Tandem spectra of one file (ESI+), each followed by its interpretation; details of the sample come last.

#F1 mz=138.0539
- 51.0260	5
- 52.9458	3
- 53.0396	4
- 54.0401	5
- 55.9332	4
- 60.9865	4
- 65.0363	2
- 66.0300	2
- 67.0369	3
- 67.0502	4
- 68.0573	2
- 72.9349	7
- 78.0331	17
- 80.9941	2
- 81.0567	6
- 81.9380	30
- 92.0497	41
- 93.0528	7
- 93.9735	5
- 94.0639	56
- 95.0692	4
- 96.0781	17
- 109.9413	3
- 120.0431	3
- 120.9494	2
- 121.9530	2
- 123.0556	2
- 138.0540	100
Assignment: The ion is C7H8NO2+. RT = 16 s.
Assigned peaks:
53.0396: C4H5+
78.0331: C5H4N+
92.0497: C6H6N+
94.0639: C6H8N+
120.0431: C7H6NO+
138.0540: C7H8NO2+ precursor

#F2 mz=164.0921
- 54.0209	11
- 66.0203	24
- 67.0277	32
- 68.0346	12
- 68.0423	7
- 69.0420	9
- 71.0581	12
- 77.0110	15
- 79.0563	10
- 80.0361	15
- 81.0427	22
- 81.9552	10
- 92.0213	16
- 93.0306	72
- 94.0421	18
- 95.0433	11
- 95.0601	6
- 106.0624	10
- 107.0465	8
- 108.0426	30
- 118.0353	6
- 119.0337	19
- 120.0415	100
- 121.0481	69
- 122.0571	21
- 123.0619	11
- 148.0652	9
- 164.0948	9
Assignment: Best structure, with high confidence: 6-dimethylaminopurine, CN(C)c1ncnc2nc[nH]c12 (C7H9N5, [M+H]+). RT = 31 s.
Ranked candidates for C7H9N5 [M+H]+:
6-dimethylaminopurine, CN(C)c1ncnc2nc[nH]c12 0.92
other 0.08
Assigned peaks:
67.0277: C3H3N2+
95.0601: C5H7N2+
119.0337: C5H3N4+

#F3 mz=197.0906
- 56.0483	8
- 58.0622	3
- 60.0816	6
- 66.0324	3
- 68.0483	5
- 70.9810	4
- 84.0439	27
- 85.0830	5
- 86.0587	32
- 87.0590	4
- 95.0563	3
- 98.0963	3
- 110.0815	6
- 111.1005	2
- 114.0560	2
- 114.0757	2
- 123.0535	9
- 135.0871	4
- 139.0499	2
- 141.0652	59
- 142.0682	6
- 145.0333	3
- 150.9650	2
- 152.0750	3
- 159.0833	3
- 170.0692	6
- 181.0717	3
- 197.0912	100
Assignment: The ion is C9H13N2O3+. RT = 39 s.
Ranked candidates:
CC=C1NC(=O)C2CC(O)CN2C1=O as [M+H]+ (in silico) 0.11
O=C1NC(CCO)C(=O)N2CC(O)CC12 as [M+H-H2O]+ 0.05
other 0.84
Assigned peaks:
56.0483: C3H6N+
60.0816: C3H10N+
66.0324: C4H4N+
68.0483: C4H6N+
84.0439: C4H6NO+
86.0587: C4H8NO+
98.0963: C6H12N+
123.0535: C6H7N2O+
141.0652: C6H9N2O2+
197.0912: C9H13N2O3+ precursor

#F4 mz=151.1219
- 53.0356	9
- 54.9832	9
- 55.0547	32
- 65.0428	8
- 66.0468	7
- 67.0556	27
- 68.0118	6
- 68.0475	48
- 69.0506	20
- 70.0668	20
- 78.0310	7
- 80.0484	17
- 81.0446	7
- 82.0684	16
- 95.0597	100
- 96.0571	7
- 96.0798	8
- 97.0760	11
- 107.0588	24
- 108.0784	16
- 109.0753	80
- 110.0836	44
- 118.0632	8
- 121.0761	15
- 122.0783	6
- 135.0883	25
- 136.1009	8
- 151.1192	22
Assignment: The ion is C9H15N2+. RT = 47 s.
Assigned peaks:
55.0547: C4H7+
67.0556: C5H7+
80.0484: C5H6N+
81.0446: C4H5N2+
95.0597: C5H7N2+
96.0798: C6H10N+
97.0760: C5H9N2+
107.0588: C6H7N2+
109.0753: C6H9N2+
121.0761: C7H9N2+

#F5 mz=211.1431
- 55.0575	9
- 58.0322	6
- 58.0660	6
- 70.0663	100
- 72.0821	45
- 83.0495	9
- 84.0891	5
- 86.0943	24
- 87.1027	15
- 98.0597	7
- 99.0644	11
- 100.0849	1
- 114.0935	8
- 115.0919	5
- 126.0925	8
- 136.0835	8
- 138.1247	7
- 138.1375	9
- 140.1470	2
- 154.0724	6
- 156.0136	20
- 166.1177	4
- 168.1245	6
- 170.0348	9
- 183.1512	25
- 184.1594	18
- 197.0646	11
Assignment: The ion is C11H19N2O2+. Class: Carboxylic acids and derivatives. RT = 76 s.
Ranked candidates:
Cyclo(proline-leucine), CC(C)CC1NC(=O)C2CCCN2C1=O as [M+H]+ 0.25
Pro-ile, CCC(C)C(NC(=O)C1CCCN1)C(=O)O as [M+H-H2O]+ 0.12
other 0.63
Assigned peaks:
58.0660: C3H8N+
70.0663: C4H8N+
72.0821: C4H10N+
83.0495: C5H7O+
98.0597: C5H8NO+
126.0925: C7H12NO+

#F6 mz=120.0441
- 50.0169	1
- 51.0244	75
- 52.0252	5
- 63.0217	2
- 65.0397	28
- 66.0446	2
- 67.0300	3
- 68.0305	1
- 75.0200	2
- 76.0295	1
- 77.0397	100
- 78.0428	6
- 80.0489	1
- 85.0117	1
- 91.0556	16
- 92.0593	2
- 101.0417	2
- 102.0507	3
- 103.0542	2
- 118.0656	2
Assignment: The ion is C7H6NO+. RT = 77 s.
Assigned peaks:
65.0397: C5H5+
77.0397: C6H5+

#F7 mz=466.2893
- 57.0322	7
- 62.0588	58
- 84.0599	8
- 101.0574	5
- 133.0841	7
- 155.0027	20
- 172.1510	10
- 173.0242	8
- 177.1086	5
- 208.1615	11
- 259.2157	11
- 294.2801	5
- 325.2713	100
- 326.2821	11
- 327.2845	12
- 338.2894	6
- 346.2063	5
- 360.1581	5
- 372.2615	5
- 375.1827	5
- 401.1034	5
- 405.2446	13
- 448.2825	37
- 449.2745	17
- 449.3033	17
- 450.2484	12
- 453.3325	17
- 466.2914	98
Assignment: LPE 17:1, C22H44NO7P, [M+H]+; lysophosphatidylethanolamine by its class-specific fragments. RT = 133 s.
Assigned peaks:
57.0322: C3H5O+
62.0588: C2H8NO+
133.0841: C6H13O3+
294.2801: C19H36NO+
325.2713: C20H37O3+
372.2615: C20H39NO3P+
448.2825: C22H43NO6P+
466.2914: C22H45NO7P+ precursor

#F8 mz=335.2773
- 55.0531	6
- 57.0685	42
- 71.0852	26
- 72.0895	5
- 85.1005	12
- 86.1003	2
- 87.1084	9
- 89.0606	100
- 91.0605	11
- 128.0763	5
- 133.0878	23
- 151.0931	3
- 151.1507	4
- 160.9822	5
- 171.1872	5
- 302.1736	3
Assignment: C18H39O5+; most likely C18H38O5 as [M+H]+. No structure assigned. Class: Organooxygen compounds. RT = 145 s.
Ranked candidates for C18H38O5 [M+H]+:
2-[2-[2-(2-decoxyethoxy)ethoxy]ethoxy]ethanol, CCCCCCCCCCOCCOCCOCCOCCO 0.46
2-[2-[2-[2-(3-methylnonoxy)ethoxy]ethoxy]ethoxy]ethanol, CCCCCCC(C)CCOCCOCCOCCOCCO 0.06
other 0.48
Assigned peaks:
55.0531: C4H7+
57.0685: C4H9+
71.0852: C5H11+
85.1005: C6H13+

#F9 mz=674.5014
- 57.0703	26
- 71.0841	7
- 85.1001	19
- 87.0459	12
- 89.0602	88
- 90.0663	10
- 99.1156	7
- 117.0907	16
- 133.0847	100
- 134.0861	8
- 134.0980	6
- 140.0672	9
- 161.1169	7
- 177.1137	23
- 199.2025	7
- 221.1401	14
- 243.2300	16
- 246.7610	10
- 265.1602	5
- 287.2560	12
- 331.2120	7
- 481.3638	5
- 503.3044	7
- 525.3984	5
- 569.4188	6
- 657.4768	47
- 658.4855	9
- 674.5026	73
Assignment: The ion is C33H72NO12+. RT = 146 s.
Assigned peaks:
57.0703: C4H9+
71.0841: C5H11+
85.1001: C6H13+
89.0602: C4H9O2+
99.1156: C7H15+
117.0907: C6H13O2+
133.0847: C6H13O3+
161.1169: C8H17O3+
243.2300: C15H31O2+
265.1602: C19H21O+
287.2560: C17H35O3+
331.2120: C17H31O6+
503.3044: C22H47O12+
525.3984: C27H57O9+
569.4188: C29H61O10+
657.4768: C33H69O12+
674.5026: C33H72NO12+ precursor

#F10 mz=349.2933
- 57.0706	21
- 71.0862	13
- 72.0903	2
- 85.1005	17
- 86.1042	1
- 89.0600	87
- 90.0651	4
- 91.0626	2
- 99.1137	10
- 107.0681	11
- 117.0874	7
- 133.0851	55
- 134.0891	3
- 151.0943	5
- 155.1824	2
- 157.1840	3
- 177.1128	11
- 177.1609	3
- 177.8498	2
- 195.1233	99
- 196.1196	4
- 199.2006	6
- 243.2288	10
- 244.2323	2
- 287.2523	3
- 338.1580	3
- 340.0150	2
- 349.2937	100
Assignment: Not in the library, but it fragments like 3,6,9,12-Tetraoxatetracosan-1-ol (CCCCCCCCCCCCOCCOCCOCCOCCO) offset by -14.0157 = -CH2. (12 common, 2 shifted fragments) So [M+H]+ of C19H40O5. Treat the relationship as a lead only. RT = 152 s.
Assigned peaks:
57.0706: C4H9+
71.0862: C5H11+
85.1005: C6H13+
195.1233: C8H19O5+
243.2288: C15H31O2+
349.2937: C19H41O5+ precursor

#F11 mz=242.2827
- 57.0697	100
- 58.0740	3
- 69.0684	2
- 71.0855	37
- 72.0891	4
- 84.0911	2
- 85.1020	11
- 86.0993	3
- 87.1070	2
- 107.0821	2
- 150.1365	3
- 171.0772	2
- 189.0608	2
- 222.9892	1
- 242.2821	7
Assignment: The ion is C16H36N+. RT = 155 s.
Assigned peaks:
57.0697: C4H9+
71.0855: C5H11+
85.1020: C6H13+
242.2821: C16H36N+ precursor

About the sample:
Species: Antarctic bacteria
Acquired on: Agilent QTOF
Preparation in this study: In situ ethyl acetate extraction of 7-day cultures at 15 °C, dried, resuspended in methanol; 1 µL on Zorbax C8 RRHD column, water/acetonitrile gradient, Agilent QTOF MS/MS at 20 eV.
Run details: treatment: sodium nitroprusside (SNP)
Dataset: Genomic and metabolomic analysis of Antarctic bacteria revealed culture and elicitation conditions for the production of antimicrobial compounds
Tags: Metabolome, Antarctic, Bacteria
